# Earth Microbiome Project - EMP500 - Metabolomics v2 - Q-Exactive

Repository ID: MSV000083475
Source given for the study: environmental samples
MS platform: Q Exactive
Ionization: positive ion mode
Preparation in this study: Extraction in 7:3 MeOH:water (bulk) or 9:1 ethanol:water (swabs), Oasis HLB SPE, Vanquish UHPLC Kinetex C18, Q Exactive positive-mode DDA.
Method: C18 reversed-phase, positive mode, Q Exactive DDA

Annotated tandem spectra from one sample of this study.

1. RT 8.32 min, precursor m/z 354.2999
60.0448=26 = C2H6NO+; 69.0701=9 = C5H9+; 81.0699=9 = C6H9+; 83.0855=9 = C6H11+; 95.0854=9 = C7H11+; 97.1011=7 = C7H13+; 109.1010=7 = C8H13+; 133.1010=4 = C10H13+; 142.1588=10 = C9H20N+; 245.2258=7 = C18H29+ (loss of C3H11NO3); 263.2367=8 = C18H31O+ (loss of C3H9NO2); 280.2631=8 = C18H34NO+ (loss of C3H6O2); 312.2894=20 = C19H38NO2+ (loss of C2H2O); 354.2998=100 = precursor
Annotation?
The ion is C21H40NO3+.

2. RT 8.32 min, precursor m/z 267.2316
67.0545=34 = C5H7+; 79.0543=9 = C6H7+ (loss of C11H24O2); 81.0700=35 = C6H9+ (loss of C11H22O2); 83.0857=11 = C6H11+ (loss of C11H20O2); 93.0698=26 = C7H9+ (loss of C10H22O2); 95.0855=47 = C7H11+ (loss of C10H20O2); 107.0854=21 = C8H11+ (loss of C9H20O2); 109.1011=32 = C8H13+ (loss of C9H18O2); 121.1010=46; 135.1166=100; 149.1324=54 = C11H17+ (loss of C6H14O2); 231.2105=45 = C17H27+ (loss of 2 H2O); 249.2211=69 = C17H29O+ (loss of H2O); 267.2316=59 = precursor
Identity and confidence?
The ion is C17H31O2+.

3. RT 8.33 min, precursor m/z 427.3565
57.0702=9 = C4H9+; 69.0701=17 = C5H9+; 71.0858=11 = C5H11+; 81.0698=8 = C6H9+; 83.0856=13 = C6H11+; 95.0855=13 = C7H11+; 97.1010=11 = C7H13+; 109.1009=8 = C8H13+; 149.0957=14 = C10H13O+; 165.0909=100 = C10H13O2+; 191.1062=7 = C12H15O2+; 205.1217=14 = C13H17O2+; 287.2001=90 = C19H27O2+ (loss of C10H20); 427.3567=31 = precursor
Identity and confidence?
The ion is C29H47O2+.

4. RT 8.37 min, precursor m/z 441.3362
67.0545=5 = C5H7+; 81.0700=8 = C6H9+; 95.0855=11 = C7H11+; 107.0853=10 = C8H11+; 109.1011=11 = C8H13+; 121.1010=12; 133.1008=7 = C10H13+; 135.1167=5; 149.0961=6 = C10H13O+; 149.1322=5 = C11H17+; 163.1111=5 = C11H15O+; 165.0909=100 = C10H13O2+; 175.1480=6 = C13H19+; 205.1232=17
What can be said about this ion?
The ion is C29H45O3+. Class: Prenol lipids.
Structure candidates for C29H44O3 [M+H]+, most likely first: 13'-hydroxy-alpha-tocotrienol, CC(=CCCC(C)=CCCC(C)=CCCC1(C)CCc2c(C)c(O)c(C)c(C)c2O1)CO, p=0.23; CC(C)=CCC(=O)C(C)CCCC(C)=CCCC1(C)CCc2c(C)c(O)c(C)c(C)c2O1 (in silico), p=0.09; CC(C)=CCCC(C)=CCCC(C)=CCCC1(C)CCc2c(C)c(OO)c(C)c(C)c2O1, p=0.04; CC(=CCCC(C)=CCCC(C)CCc1c(C)c(O)c(C)c(C)c1O)CCC=C1COC1, p=0.03; something else, p=0.61

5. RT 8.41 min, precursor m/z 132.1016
60.0812=6 = C3H10N+ (loss of C3H4O2); 62.9294=10; 69.0700=5 = C5H9+ (loss of CH5NO2); 73.0286=20 = C3H5O2+ (loss of C3H9N); 86.0965=100 = C5H12N+ (loss of CH2O2); 91.0289=4; 91.0541=9; 121.9660=9; 132.1018=18 = precursor
Identity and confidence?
Likely formula C6H13NO2 ([M+H]+, ion C6H14NO2+).
Structure candidates for C6H13NO2 [M+H]+, most likely first: Leucine, CC(C)CC(N)C(=O)O, p=0.19; something else, p=0.81

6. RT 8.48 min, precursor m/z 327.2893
57.0702=100 = C4H9+; 69.0701=52 = C5H9+; 71.0858=94 = C5H11+; 81.0700=96 = C6H9+; 83.0858=52 = C6H11+; 95.0853=70 = C7H11+; 97.1009=75 = C7H13+; 109.1013=39 = C8H13+; 111.1164=39 = C8H15+; 123.1168=46 = C9H15+; 133.1011=41 = C10H13+ (loss of C10H26O3); 141.1268=91 = C9H17O+ (loss of C11H22O2); 263.2363=44 = C18H31O+ (loss of C2H8O2); 299.2568=49
Which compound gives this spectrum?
Likely formula C20H38O3 ([M+H]+, ion C20H39O3+).
Structure candidates for C20H38O3 [M+H]+, most likely first: ethyl 10-oxooctadecanoate, CCCCCCCCC(=O)CCCCCCCCC(=O)OCC, p=0.24; something else, p=0.76

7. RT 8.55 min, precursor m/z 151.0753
55.0547=1; 67.0546=7 = C5H7+ (loss of C4H4O2); 69.0337=2 = C4H5O+ (loss of C5H6O); 81.0699=4 = C6H9+ (loss of C3H2O2); 83.0492=1 = C5H7O+ (loss of C4H4O); 93.0699=2 = C7H9+ (loss of C2H2O2); 95.0490=1; 95.0855=22 = C7H11+ (loss of C2O2); 105.0700=4 = C8H9+ (loss of CH2O2); 108.0568=2; 109.1011=1; 123.0803=28 = C8H11O+ (loss of CO); 151.0752=100 = precursor
Which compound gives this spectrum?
The ion is C9H11O2+.

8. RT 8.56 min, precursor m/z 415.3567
109.1017=3; 119.0854=100 = C9H11+; 151.0751=41 = C9H11O2+; 177.0907=10 = C11H13O2+; 191.1064=15 = C12H15O2+; 205.1218=8 = C13H17O2+
Identity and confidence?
The ion is C28H47O2+.

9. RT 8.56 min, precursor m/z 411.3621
69.0702=37 = C5H9+; 81.0700=33 = C6H9+; 83.0855=91 = C6H11+; 95.0854=38 = C7H11+; 97.1012=38 = C7H13+; 107.0854=35 = C8H11+; 109.1012=33 = C8H13+; 133.1012=31 = C10H13+; 147.1164=50 = C11H15+; 161.1322=59 = C12H17+; 255.2103=61 = C19H27+ (loss of C10H20O); 271.2047=52 = C19H27O+ (loss of C10H20); 273.2210=82 = C19H29O+ (loss of C10H18); 411.3626=100 = precursor
Which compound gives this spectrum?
The ion is C29H47O+.

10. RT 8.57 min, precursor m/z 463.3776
57.0703=21 = C4H9+; 69.0702=15 = C5H9+; 71.0856=14 = C5H11+; 97.1010=14 = C7H13+; 139.0756=26 = C8H11O2+; 151.0755=14 = C9H11O2+; 177.0909=100 = C11H13O2+; 179.0699=15 = C10H11O3+; 327.2289=26; 399.3614=14 = C28H47O+ (loss of CH2O2 + H2O); 403.3551=18; 427.3550=14; 445.3636=29; 463.3755=15 = precursor
Annotation?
The ion is C29H51O4+.

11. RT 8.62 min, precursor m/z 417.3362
69.0702=12 = C5H9+; 107.0854=4; 115.0752=3 = C6H11O2+; 121.1012=3; 125.0961=4 = C8H13O+; 135.1166=3; 145.1015=4 = C11H13+; 147.1166=12 = C11H15+; 159.1170=6 = C12H15+; 161.1324=24 = C12H17+; 173.1322=5 = C13H17+; 255.2104=45 = C19H27+ (loss of C8H18O3); 273.2210=100 = C19H29O+ (loss of C8H16O2); 417.3358=21 = precursor
Best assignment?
Putatively Tigogenin (C27H44O3, [M+H]+): CC1CCC2(OC1)OC1CC3C4CCC5CC(O)CCC5(C)C4CCC3(C)C1C2C

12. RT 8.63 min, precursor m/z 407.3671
69.0702=17 = C5H9+; 81.0698=23 = C6H9+; 95.0854=40 = C7H11+; 107.0854=18 = C8H11+; 109.1010=38 = C8H13+; 121.1009=23; 123.1166=20 = C9H15+; 147.1166=17 = C11H15+; 149.1326=18 = C11H17+; 161.1323=20 = C12H17+; 173.1325=19 = C13H17+; 175.1480=21 = C13H19+; 187.1479=17 = C14H19+; 407.3682=100 = precursor
What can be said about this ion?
The ion is C30H47+.

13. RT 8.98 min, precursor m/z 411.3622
57.0703=10 = C4H9+; 69.0702=11 = C5H9+; 81.0699=16 = C6H9+; 85.1014=10 = C6H13+; 95.0855=20 = C7H11+; 105.0698=11 = C8H9+; 109.1012=22 = C8H13+; 133.1009=20 = C10H13+; 135.1164=11; 157.1006=17 = C12H13+; 197.1319=9 = C15H17+; 317.2838=9 = C22H37O+ (loss of C7H10); 393.3499=19; 411.3624=100 = precursor
What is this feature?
The ion is C29H47O+. Class: Steroids and steroid derivatives.

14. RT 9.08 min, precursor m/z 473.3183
57.0702=9 = C4H9+; 64.9777=7; 200.9518=7; 249.0672=26 = C13H14O3P+; 305.1297=50 = C17H22O3P+ (loss of C12H24); 361.1924=100 = C21H30O3P+ (loss of C8H16); 417.2554=28 = C25H38O3P+ (loss of C4H8); 473.3196=5 = precursor
What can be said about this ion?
Likely formula C29H45O3P ([M+H]+, ion C29H46O3P+).
Structure candidates for C29H45O3P [M+H]+, most likely first: CC(C)(C)c1ccc(OP(C)(=O)Oc2ccc(C(C)(C)C)cc2C(C)(C)C)c(C(C)(C)C)c1, p=0.25; bis(2,4-ditert-butylphenyl) methyl phosphite, COP(Oc1ccc(C(C)(C)C)cc1C(C)(C)C)Oc1ccc(C(C)(C)C)cc1C(C)(C)C, p=0.14; Cc1cc(C(C)(C)C)c(OP(O)Oc2ccc(C(C)(C)C)cc2C(C)(C)C)c(C(C)(C)C)c1, p=0.11; something else, p=0.50

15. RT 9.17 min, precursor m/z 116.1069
74.0603=13 = C3H8NO+ (loss of C3H6); 74.0966=100 = C4H12N+ (loss of C2H2O); 116.1069=97 = precursor
What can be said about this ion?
The ion is C6H14NO+.

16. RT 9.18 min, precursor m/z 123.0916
67.0546=2 = C5H7+ (loss of C2H4N2); 72.9375=7; 81.0700=9 = C6H9+ (loss of CH2N2); 83.0602=5 = C4H7N2+ (loss of C3H4); 95.8717=2; 123.0915=100 = precursor
What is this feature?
Likely formula C7H10N2 ([M+H]+, ion C7H11N2+).
Structure candidates for C7H10N2 [M+H]+, most likely first: 6,7-diazatricyclo[3.2.2.02,4]non-6-ene, C1CC2N=NC1C1CC21, p=0.11; 1-methyl-3-azabicyclo[3.1.0]hexane-3-carbonitrile, CC12CC1CN(C#N)C2, p=0.08; spiro[2,3-diazabicyclo[2.2.1]hept-2-ene-7,1'-cyclopropane], C1CC2N=NC1C21CC1, p=0.04; something else, p=0.77

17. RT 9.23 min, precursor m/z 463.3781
57.0704=34 = C4H9+; 69.0702=17 = C5H9+; 71.0858=31 = C5H11+; 83.0856=15 = C6H11+; 85.1011=24 = C6H13+; 95.0854=15 = C7H11+; 125.0597=15 = C7H9O2+; 127.0752=67 = C7H11O2+; 139.0752=100 = C8H11O2+; 177.0910=18 = C11H13O2+; 347.3309=21 = C24H43O+ (loss of C5H8O3); 417.3721=19 = C28H49O2+ (loss of CH2O2); 445.3669=36 = C29H49O3+ (loss of H2O); 463.3786=24 = precursor
Identity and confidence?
The ion is C29H51O4+.

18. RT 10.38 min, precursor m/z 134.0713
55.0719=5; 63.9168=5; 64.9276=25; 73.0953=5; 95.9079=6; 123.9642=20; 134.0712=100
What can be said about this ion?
Unassigned.

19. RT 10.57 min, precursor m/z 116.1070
74.0602=9 = C3H8NO+ (loss of C3H6); 74.0967=100 = C4H12N+ (loss of C2H2O); 116.1069=93 = precursor
Best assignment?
The ion is C6H14NO+.

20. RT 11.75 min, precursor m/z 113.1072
58.0656=100 = C3H8N+ (loss of C3H5N); 69.0450=57 = C3H5N2+ (loss of C3H8); 72.0810=9 = C4H10N+ (loss of C2H3N); 83.0604=9 = C4H7N2+ (loss of C2H6); 85.0761=17 = C4H9N2+ (loss of C2H4); 95.0603=4; 113.1072=93 = precursor
Which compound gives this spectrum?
Likely formula C6H12N2 ([M+H]+, ion C6H13N2+).
Structure candidates for C6H13N2 [M]+, most likely first: cyanomethyl-ethyl-dimethylazanium, CC[N+](C)(C)CC#N, p=0.15; something else, p=0.85
